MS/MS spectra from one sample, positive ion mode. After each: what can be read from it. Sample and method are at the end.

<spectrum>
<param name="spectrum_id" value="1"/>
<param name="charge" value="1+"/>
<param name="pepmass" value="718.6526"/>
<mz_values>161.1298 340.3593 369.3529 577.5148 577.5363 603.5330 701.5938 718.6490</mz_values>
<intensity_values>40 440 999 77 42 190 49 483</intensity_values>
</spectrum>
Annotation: Level 3: CE 22:4 | C49H80O2 | [M+NH4]+. Eluted at 652 s.
Peaks:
  369.3529: C27H45+
  577.5363: C41H69O+
  718.6490: C49H84NO2+ (precursor)

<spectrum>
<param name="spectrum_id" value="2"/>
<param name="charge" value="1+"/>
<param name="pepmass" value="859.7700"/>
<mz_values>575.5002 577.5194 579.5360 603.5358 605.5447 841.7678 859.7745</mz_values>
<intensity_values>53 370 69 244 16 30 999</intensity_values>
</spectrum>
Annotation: Ion C55H103O6+, likely [M+H]+ of C55H102O6; structure open. Class: Glycerolipids. Confidence 0.99. Eluted at 636 s.
Peaks:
  575.5002: C37H67O4+
  577.5194: C37H69O4+
  579.5360: C37H71O4+
  603.5358: C39H71O4+
  841.7678: C55H101O5+ (H2O lost)
  859.7745: C55H103O6+ (precursor)

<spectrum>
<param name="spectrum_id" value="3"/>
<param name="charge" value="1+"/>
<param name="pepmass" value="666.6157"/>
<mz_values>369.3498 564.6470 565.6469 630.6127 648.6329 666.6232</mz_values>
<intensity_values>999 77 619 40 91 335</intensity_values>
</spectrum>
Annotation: Lipid: CE 18:2 (C45H76O2, [M+NH4]+). Eluted at 644 s.
Peaks:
  369.3498: C27H45+
  666.6232: C45H80NO2+ (precursor)

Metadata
Organism or sample type: Mus musculus
Run details: material: dorsal root ganglia; strain: C57BL/6; treatment: high-fat diet; time: 24 weeks of age
Title: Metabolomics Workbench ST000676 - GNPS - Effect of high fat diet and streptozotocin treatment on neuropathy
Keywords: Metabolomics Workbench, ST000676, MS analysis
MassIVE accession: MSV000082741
